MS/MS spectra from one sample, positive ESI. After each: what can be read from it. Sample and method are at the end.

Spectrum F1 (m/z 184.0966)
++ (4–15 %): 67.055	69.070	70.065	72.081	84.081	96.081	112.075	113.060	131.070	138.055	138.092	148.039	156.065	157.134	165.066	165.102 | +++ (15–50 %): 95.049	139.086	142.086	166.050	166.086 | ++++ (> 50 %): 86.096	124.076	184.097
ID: The ion is C9H14NO3+. Estimated probability 1.00. Eluted at 34 s.
Peak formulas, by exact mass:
  67.055 C5H7+
  69.070 C5H9+
  70.065 C4H8N+
  72.081 C4H10N+
  84.081 C5H10N+
  86.096 C5H12N+ loss of C4H2O3
  95.049 C6H7O+ loss of C3H7NO2
  96.081 C6H10N+ loss of C3H4O3
  112.075 C6H10NO+ loss of C3H4O2
  113.060 C6H9O2+ loss of C3H5NO
  124.076 C7H10NO+ loss of C2H4O2
  131.070 C6H11O3+ loss of C3H3N
  138.055 C7H8NO2+ loss of C2H6O
  138.092 C8H12NO+ loss of CH2O2
  142.086 C7H12NO2+ loss of C2H2O
  156.065 C7H10NO3+ loss of C2H4
  166.086 C9H12NO2+ loss of H2O
  184.097 C9H14NO3+ precursor

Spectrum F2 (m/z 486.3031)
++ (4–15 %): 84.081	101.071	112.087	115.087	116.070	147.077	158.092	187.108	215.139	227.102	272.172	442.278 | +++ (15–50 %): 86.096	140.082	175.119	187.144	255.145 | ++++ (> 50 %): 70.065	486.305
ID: Ion C21H40N7O6+, likely [M+H]+ of C21H39N7O6; structure open. Likely class: Polypeptides. Estimated probability 0.99. Eluted at 35 s.
Peak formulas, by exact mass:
  70.065 C4H8N+
  84.081 C5H10N+
  86.096 C5H12N+
  101.071 C4H9N2O+
  112.087 C5H10N3+
  115.087 C5H11N2O+
  116.070 C5H10NO2+
  140.082 C6H10N3O+
  147.077 C5H11N2O3+
  158.092 C6H12N3O2+
  175.119 C6H15N4O2+
  187.108 C8H15N2O3+
  187.144 C9H19N2O2+
  215.139 C10H19N2O3+
  227.102 C10H15N2O4+
  255.145 C11H19N4O3+
  272.172 C11H22N5O3+
  442.278 C19H36N7O5+ loss of C2H4O
  486.305 C21H40N7O6+ precursor

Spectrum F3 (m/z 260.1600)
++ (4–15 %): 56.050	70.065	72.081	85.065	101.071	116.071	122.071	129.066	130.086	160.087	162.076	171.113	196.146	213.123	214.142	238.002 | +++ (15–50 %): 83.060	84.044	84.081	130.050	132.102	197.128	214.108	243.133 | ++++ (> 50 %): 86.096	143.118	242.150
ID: Ion C11H22N3O4+, likely [M+H]+ of C11H21N3O4; structure open. Estimated probability 0.96. Eluted at 35 s.
Peak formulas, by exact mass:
  56.050 C3H6N+
  70.065 C4H8N+
  72.081 C4H10N+
  83.060 C4H7N2+
  84.044 C4H6NO+
  84.081 C5H10N+
  85.065 C5H9O+
  86.096 C5H12N+
  101.071 C4H9N2O+
  116.071 C5H10NO2+
  122.071 C6H8N3+
  129.066 C5H9N2O2+
  130.050 C5H8NO3+
  130.086 C6H12NO2+
  132.102 C6H14NO2+
  143.118 C7H15N2O+
  160.087 C9H10N3+
  162.076 C6H12NO4+ loss of C5H10N2
  171.113 C8H15N2O2+ loss of C3H7NO2
  197.128 C10H17N2O2+ loss of CH5NO2
  213.123 C10H17N2O3+ loss of CH5NO
  214.108 C10H16NO4+ loss of CH6N2
  242.150 C11H20N3O3+ loss of H2O
  243.133 C11H19N2O4+ loss of NH3
Chance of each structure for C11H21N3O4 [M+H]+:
  Gln-Ile, CCC(C)C(NC(=O)C(N)CCC(N)=O)C(=O)O: 0.13
  Gln-Leu, CC(C)CC(NC(=O)C(N)CCC(N)=O)C(=O)O: 0.04
  not listed: 0.83

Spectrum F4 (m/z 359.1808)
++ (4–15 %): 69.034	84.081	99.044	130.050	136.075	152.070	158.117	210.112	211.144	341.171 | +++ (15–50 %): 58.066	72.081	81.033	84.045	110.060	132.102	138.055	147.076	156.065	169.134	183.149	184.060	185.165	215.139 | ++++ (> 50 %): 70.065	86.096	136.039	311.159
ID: Ion C16H27N2O7+, likely [M+H]+ of C16H26N2O7; structure open. Estimated probability 0.71. Eluted at 37 s.
Peak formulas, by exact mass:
  58.066 C3H8N+
  69.034 C4H5O+
  70.065 C4H8N+
  72.081 C4H10N+
  81.033 C5H5O+
  84.045 C4H6NO+
  84.081 C5H10N+
  86.096 C5H12N+
  99.044 C5H7O2+
  110.060 C6H8NO+
  130.050 C5H8NO3+
  132.102 C6H14NO2+
  136.039 C7H6NO2+
  136.075 C8H10NO+
  138.055 C7H8NO2+
  147.076 C5H11N2O3+
  152.070 C8H10NO2+
  156.065 C7H10NO3+
  158.117 C8H16NO2+
  169.134 C9H17N2O+
  183.149 C10H19N2O+
  184.060 C8H10NO4+
  185.165 C10H21N2O+
  210.112 C11H16NO3+
  211.144 C11H19N2O2+
  215.139 C10H19N2O3+
  311.159 C15H23N2O5+ loss of CH4O2
  341.171 C16H25N2O6+ loss of H2O

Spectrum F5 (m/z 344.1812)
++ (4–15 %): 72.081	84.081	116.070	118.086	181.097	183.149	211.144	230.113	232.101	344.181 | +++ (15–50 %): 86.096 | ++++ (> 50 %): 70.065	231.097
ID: Ion C15H26N3O6+, likely [M+H]+ of C15H25N3O6; structure open. Estimated probability 0.97. Eluted at 37 s.
Peak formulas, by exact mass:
  70.065 C4H8N+
  72.081 C4H10N+
  84.081 C5H10N+
  86.096 C5H12N+
  116.070 C5H10NO2+
  118.086 C5H12NO2+
  181.097 C9H13N2O2+
  183.149 C10H19N2O+
  211.144 C11H19N2O2+
  230.113 C9H16N3O4+
  231.097 C9H15N2O5+
  344.181 C15H26N3O6+ precursor
Chance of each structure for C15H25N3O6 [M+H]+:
  Ile-Asp-Pro, CCC(C)C(N)C(=O)NC(CC(=O)O)C(=O)N1CCCC1C(=O)O: 0.49
  Leu-Asp-Pro, CC(C)CC(N)C(=O)NC(CC(=O)O)C(=O)N1CCCC1C(=O)O: 0.11
  not listed: 0.40

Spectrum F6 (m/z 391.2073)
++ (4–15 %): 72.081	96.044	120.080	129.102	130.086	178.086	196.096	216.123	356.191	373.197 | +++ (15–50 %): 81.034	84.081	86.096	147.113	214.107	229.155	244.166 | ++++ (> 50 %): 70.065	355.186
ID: Ion C17H31N2O8+, likely [M+H]+ of C17H30N2O8; structure open. Estimated probability 0.76. Eluted at 38 s.
Peak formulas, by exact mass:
  70.065 C4H8N+
  72.081 C4H10N+
  81.034 C5H5O+
  84.081 C5H10N+
  86.096 C5H12N+
  96.044 C5H6NO+
  120.080 C8H10N+
  129.102 C6H13N2O+
  130.086 C6H12NO2+
  147.113 C6H15N2O2+
  178.086 C10H12NO2+
  196.096 C10H14NO3+
  214.107 C10H16NO4+
  216.123 C10H18NO4+
  229.155 C11H21N2O3+
  355.186 C17H27N2O6+ loss of 2 H2O
  373.197 C17H29N2O7+ loss of H2O

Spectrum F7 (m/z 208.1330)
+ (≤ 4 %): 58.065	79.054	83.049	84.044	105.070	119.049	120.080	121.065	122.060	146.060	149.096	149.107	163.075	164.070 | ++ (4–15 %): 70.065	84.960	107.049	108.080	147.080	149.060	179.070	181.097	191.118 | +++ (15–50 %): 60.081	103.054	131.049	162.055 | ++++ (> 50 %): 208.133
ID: The ion is C12H18NO2+. Estimated probability 0.99. Eluted at 39 s.
Peak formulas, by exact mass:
  58.065 C3H8N+
  60.081 C3H10N+
  70.065 C4H8N+
  79.054 C6H7+
  83.049 C5H7O+
  84.044 C4H6NO+
  103.054 C8H7+
  105.070 C8H9+
  107.049 C7H7O+
  108.080 C7H10N+
  119.049 C8H7O+ loss of C4H11NO
  120.080 C8H10N+ loss of C4H8O2
  121.065 C8H9O+ loss of C4H9NO
  122.060 C7H8NO+ loss of C5H10O
  131.049 C9H7O+ loss of C3H11NO
  146.060 C9H8NO+ loss of C3H10O
  147.080 C10H11O+ loss of C2H7NO
  149.060 C9H9O2+ loss of C3H9N
  149.096 C10H13O+ loss of C2H5NO
  163.075 C10H11O2+ loss of C2H7N
  164.070 C9H10NO2+ loss of C3H8
  208.133 C12H18NO2+ precursor

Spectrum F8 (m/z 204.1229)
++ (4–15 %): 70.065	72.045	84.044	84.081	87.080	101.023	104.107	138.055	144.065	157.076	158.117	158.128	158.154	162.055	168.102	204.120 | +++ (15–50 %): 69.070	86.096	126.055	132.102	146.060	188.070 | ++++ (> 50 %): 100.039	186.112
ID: The ion is C9H18NO4+. Estimated probability 1.00. Eluted at 39 s.
Peak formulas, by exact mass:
  69.070 C5H9+
  70.065 C4H8N+
  72.045 C3H6NO+
  84.044 C4H6NO+
  84.081 C5H10N+
  86.096 C5H12N+
  87.080 C5H11O+
  100.039 C4H6NO2+
  101.023 C4H5O3+
  104.107 C5H14NO+
  126.055 C6H8NO2+ loss of C3H10O2
  132.102 C6H14NO2+ loss of C3H4O2
  138.055 C7H8NO2+ loss of C2H10O2
  144.065 C6H10NO3+ loss of C3H8O
  158.117 C8H16NO2+ loss of CH2O2
  168.102 C9H14NO2+ loss of 2 H2O
  186.112 C9H16NO3+ loss of H2O

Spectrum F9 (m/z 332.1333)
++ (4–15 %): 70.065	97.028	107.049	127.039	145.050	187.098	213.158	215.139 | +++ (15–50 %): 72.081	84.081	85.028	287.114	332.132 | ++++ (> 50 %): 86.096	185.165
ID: The ion is C14H22NO8+. Estimated probability 0.99. Eluted at 40 s.
Peak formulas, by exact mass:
  85.028 C4H5O2+
  97.028 C5H5O2+
  107.049 C7H7O+
  127.039 C6H7O3+
  145.050 C6H9O4+
  332.132 C14H22NO8+ precursor

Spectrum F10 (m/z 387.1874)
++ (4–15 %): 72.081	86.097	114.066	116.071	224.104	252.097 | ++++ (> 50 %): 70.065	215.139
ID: Ion C16H27N4O7+, likely [M+H]+ of C16H26N4O7; structure open. Likely class: Polypeptides. Estimated probability 0.97. Eluted at 40 s.
Peak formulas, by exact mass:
  70.065 C4H8N+
  72.081 C4H10N+
  86.097 C5H12N+
  114.066 C4H8N3O+
  116.071 C5H10NO2+
  215.139 C10H19N2O3+
  224.104 C10H14N3O3+
  252.097 C11H14N3O4+
Chance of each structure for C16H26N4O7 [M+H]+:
  CC(C)C(NC(=O)C1CCCN1C(=O)CNC(=O)C(N)CC(=O)O)C(=O)O (in silico): 0.19
  not listed: 0.81

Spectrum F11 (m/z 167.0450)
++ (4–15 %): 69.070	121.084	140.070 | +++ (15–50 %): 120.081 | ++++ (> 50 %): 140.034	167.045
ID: Ion C7H7N2O3+, likely [M+H]+ of C7H6N2O3; structure open. Estimated probability 1.00. Eluted at 41 s.
Peak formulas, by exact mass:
  140.034 C6H6NO3+ loss of HCN
  167.045 C7H7N2O3+ precursor

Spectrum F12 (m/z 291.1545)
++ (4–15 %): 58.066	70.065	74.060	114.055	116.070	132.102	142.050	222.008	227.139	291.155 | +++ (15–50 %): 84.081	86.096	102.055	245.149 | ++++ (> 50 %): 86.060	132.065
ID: Ion C12H23N2O6+, likely [M+H]+ of C12H22N2O6; structure open. Estimated probability 0.99. Eluted at 42 s.
Peak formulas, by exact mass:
  58.066 C3H8N+
  70.065 C4H8N+
  74.060 C3H8NO+
  84.081 C5H10N+
  86.060 C4H8NO+
  86.096 C5H12N+
  102.055 C4H8NO2+
  114.055 C5H8NO2+
  116.070 C5H10NO2+
  132.065 C5H10NO3+
  132.102 C6H14NO2+
  142.050 C6H8NO3+
  227.139 C11H19N2O3+ loss of CH2O2 + H2O
  245.149 C11H21N2O4+ loss of CH2O2
  291.155 C12H23N2O6+ precursor
Chance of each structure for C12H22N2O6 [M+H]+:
  CCC(C)C(NC(=O)CNC(C(=O)O)C(C)O)C(=O)O (in silico): 0.07
  CC(C)CC(NC(=O)CNC(C(=O)O)C(C)O)C(=O)O (in silico): 0.06
  not listed: 0.87

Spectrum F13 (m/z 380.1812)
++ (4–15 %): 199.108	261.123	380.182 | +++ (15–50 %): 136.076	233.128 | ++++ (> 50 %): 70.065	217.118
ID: Ion C18H26N3O6+, likely [M+H]+ of C18H25N3O6; structure open. Estimated probability 0.97. Eluted at 42 s.
Peak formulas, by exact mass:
  70.065 C4H8N+
  136.076 C8H10NO+
  199.108 C9H15N2O3+
  217.118 C9H17N2O4+
  233.128 C13H17N2O2+
  261.123 C14H17N2O3+
  380.182 C18H26N3O6+ precursor
Chance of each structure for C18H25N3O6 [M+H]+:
  Tyr-Pro-Thr, CC(O)C(NC(=O)C1CCCN1C(=O)C(N)Cc1ccc(O)cc1)C(=O)O: 0.49
  Thr-Pro-Tyr, CC(O)C(N)C(=O)N1CCCC1C(=O)NC(Cc1ccc(O)cc1)C(=O)O: 0.04
  not listed: 0.47

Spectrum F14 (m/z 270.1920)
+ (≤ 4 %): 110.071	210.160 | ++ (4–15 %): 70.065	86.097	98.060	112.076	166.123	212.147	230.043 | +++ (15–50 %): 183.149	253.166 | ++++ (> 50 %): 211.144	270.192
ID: Ion C12H24N5O2+, likely [M+H]+ of C12H23N5O2; structure open. Estimated probability 0.97. Eluted at 43 s.
Peak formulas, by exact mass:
  70.065 C4H8N+
  86.097 C5H12N+
  98.060 C5H8NO+
  110.071 C5H8N3+
  112.076 C6H10NO+
  166.123 C10H16NO+
  183.149 C10H19N2O+ loss of C2H5N3O
  210.160 C11H20N3O+ loss of CH4N2O
  211.144 C11H19N2O2+ loss of CH5N3
  253.166 C12H21N4O2+ loss of NH3
  270.192 C12H24N5O2+ precursor
Chance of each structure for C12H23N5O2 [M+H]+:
  cyclo(L-Leu-Arg), CC(C)CC1NC(=O)C(CCCNC(=N)N)NC1=O: 0.44
  CCC(C)C1NC(=O)C(CCCNC(=N)N)NC1=O (in silico): 0.07
  not listed: 0.49

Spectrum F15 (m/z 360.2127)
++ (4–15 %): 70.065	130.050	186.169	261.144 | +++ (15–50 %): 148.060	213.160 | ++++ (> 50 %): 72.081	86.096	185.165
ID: Ion C16H30N3O6+, likely [M+H]+ of C16H29N3O6; structure open. Likely class: Polypeptides. Estimated probability 0.97. Eluted at 43 s.
Peak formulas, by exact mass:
  70.065 C4H8N+
  72.081 C4H10N+
  86.096 C5H12N+
  130.050 C5H8NO3+
  148.060 C5H10NO4+
  185.165 C10H21N2O+
  213.160 C11H21N2O2+
  261.144 C11H21N2O5+ loss of C5H9NO
Chance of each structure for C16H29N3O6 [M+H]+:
  Ile-Val-Glu, CCC(C)C(N)C(=O)NC(C(=O)NC(CCC(=O)O)C(=O)O)C(C)C: 0.48
  Leu-Val-Glu, CC(C)CC(N)C(=O)NC(C(=O)NC(CCC(=O)O)C(=O)O)C(C)C: 0.06
  Val-Ile-Glu, CCC(C)C(NC(=O)C(N)C(C)C)C(=O)NC(CCC(=O)O)C(=O)O: 0.04
  not listed: 0.42

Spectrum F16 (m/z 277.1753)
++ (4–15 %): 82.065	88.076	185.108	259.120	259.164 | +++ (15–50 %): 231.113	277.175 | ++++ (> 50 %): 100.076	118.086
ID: Ion C12H25N2O5+, likely [M+H]+ of C12H24N2O5; structure open. Estimated probability 0.99. Eluted at 46 s.
Peak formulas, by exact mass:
  82.065 C5H8N+
  88.076 C4H10NO+
  100.076 C5H10NO+
  118.086 C5H12NO2+
  259.164 C12H23N2O4+ loss of H2O
  277.175 C12H25N2O5+ precursor

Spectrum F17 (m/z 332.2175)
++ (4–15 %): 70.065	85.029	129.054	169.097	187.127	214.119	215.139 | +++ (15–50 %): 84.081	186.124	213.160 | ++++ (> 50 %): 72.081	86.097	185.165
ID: Ion C15H30N3O5+, likely [M+H]+ of C15H29N3O5; structure open. Estimated probability 0.96. Eluted at 47 s.
Peak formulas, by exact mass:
  70.065 C4H8N+
  72.081 C4H10N+
  84.081 C5H10N+
  85.029 C4H5O2+
  86.097 C5H12N+
  129.054 C6H9O3+
  169.097 C8H13N2O2+
  185.165 C10H21N2O+
  186.124 C8H16N3O2+
  213.160 C11H21N2O2+
  214.119 C9H16N3O3+
  215.139 C10H19N2O3+
Chance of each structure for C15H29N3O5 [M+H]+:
  Leu-Val-Thr, CC(C)CC(N)C(=O)NC(C(=O)NC(C(=O)O)C(C)O)C(C)C: 0.09
  Ile-Val-Thr, CCC(C)C(N)C(=O)NC(C(=O)NC(C(=O)O)C(C)O)C(C)C: 0.03
  not listed: 0.88

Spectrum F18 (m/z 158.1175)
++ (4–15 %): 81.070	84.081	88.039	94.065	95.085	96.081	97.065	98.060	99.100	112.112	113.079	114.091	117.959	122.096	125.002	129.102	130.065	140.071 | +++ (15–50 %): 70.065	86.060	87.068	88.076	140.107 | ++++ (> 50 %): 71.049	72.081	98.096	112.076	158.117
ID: The ion is C8H16NO2+. Estimated probability 0.98. Eluted at 47 s.
Peak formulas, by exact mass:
  70.065 C4H8N+ loss of C4H8O2
  71.049 C4H7O+ loss of C4H9NO
  72.081 C4H10N+ loss of C4H6O2
  81.070 C6H9+ loss of C2H7NO2
  84.081 C5H10N+ loss of C3H6O2
  86.060 C4H8NO+ loss of C4H8O
  88.039 C3H6NO2+ loss of C5H10
  88.076 C4H10NO+ loss of C4H6O
  94.065 C6H8N+ loss of C2H8O2
  95.085 C7H11+ loss of CH5NO2
  96.081 C6H10N+ loss of C2H6O2
  97.065 C6H9O+ loss of C2H7NO
  98.060 C5H8NO+ loss of C3H8O
  98.096 C6H12N+ loss of C2H4O2
  112.076 C6H10NO+ loss of C2H6O
  112.112 C7H14N+ loss of CH2O2
  114.091 C6H12NO+ loss of C2H4O
  122.096 C8H12N+ loss of 2 H2O
  140.107 C8H14NO+ loss of H2O
  158.117 C8H16NO2+ precursor

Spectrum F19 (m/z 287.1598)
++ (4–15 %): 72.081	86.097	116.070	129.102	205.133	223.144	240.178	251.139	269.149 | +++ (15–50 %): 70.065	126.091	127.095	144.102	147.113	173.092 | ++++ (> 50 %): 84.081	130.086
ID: Ion C13H23N2O5+, likely [M+H]+ of C13H22N2O5; structure open. Likely class: Carboxylic acids and derivatives. Estimated probability 0.73. Eluted at 47 s.
Peak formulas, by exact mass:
  70.065 C4H8N+
  72.081 C4H10N+
  84.081 C5H10N+
  86.097 C5H12N+
  116.070 C5H10NO2+
  126.091 C7H12NO+
  129.102 C6H13N2O+
  130.086 C6H12NO2+
  144.102 C7H14NO2+
  147.113 C6H15N2O2+
  173.092 C7H13N2O3+
  205.133 C12H17N2O+ loss of CH6O4
  223.144 C12H19N2O2+ loss of CH2O2 + H2O
  251.139 C13H19N2O3+ loss of 2 H2O
  269.149 C13H21N2O4+ loss of H2O

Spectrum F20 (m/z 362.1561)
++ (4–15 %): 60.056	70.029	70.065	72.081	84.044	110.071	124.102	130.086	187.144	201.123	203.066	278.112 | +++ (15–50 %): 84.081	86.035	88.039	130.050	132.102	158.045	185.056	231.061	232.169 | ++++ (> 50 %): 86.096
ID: Ion C14H24N3O8+, likely [M+H]+ of C14H23N3O8; structure open. Estimated probability 0.95. Eluted at 48 s.
Peak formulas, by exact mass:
  70.029 C3H4NO+
  70.065 C4H8N+
  72.081 C4H10N+
  84.044 C4H6NO+
  84.081 C5H10N+
  86.096 C5H12N+
  88.039 C3H6NO2+
  110.071 C5H8N3+
  130.050 C5H8NO3+
  130.086 C6H12NO2+
  132.102 C6H14NO2+
  158.045 C6H8NO4+
  185.056 C7H9N2O4+
  187.144 C9H19N2O2+
  201.123 C9H17N2O3+
  203.066 C7H11N2O5+
  231.061 C8H11N2O6+
Chance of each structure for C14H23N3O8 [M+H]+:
  Asp-Asp-Ile, CCC(C)C(NC(=O)C(CC(=O)O)NC(=O)C(N)CC(=O)O)C(=O)O: 0.31
  Asp-Asp-Leu, CC(C)CC(NC(=O)C(CC(=O)O)NC(=O)C(N)CC(=O)O)C(=O)O: 0.12
  not listed: 0.57

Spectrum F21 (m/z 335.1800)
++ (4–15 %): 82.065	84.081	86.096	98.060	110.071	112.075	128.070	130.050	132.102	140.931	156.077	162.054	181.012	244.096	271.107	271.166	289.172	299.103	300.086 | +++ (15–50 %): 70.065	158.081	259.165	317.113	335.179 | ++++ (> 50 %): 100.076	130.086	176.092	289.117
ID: Ion C14H27N2O7+, likely [M+H]+ of C14H26N2O7; structure open. Estimated probability 0.94. Eluted at 49 s.
Peak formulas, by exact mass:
  70.065 C4H8N+
  82.065 C5H8N+
  84.081 C5H10N+
  86.096 C5H12N+
  98.060 C5H8NO+
  100.076 C5H10NO+
  112.075 C6H10NO+
  128.070 C6H10NO2+
  130.050 C5H8NO3+
  130.086 C6H12NO2+
  132.102 C6H14NO2+
  158.081 C7H12NO3+
  162.054 C9H8NO2+
  176.092 C7H14NO4+
  181.012 C8H5O5+
  259.165 C12H23N2O4+ loss of C2H4O3
  289.117 C12H19NO7+•
  335.179 C14H27N2O7+ precursor

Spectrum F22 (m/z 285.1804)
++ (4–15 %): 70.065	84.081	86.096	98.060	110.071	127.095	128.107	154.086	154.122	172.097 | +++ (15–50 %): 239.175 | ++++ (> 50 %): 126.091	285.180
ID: Level 3: related to the [M+H]+ ion of Pro-ile, CCC(C)C(NC(=O)C1CCCN1)C(=O)O, with +C3H4O (+56.0262 Da). Ion C14H25N2O4+, neutral C14H24N2O4. The formula is firmer than the structure. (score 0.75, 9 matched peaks). Eluted at 50 s.
Peak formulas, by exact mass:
  70.065 C4H8N+
  84.081 C5H10N+
  86.096 C5H12N+
  126.091 C7H12NO+
  128.107 C7H14NO+
  172.097 C8H14NO3+
  239.175 C13H23N2O2+ loss of CH2O2
  285.180 C14H25N2O4+ precursor

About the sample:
Organism or sample type: Homo sapiens
Instrument: Q Exactive
Preparation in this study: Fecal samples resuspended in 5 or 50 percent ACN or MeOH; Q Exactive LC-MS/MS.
Extract: 5% methanol
Material: feces
Data set: Fecal characterization test dataset
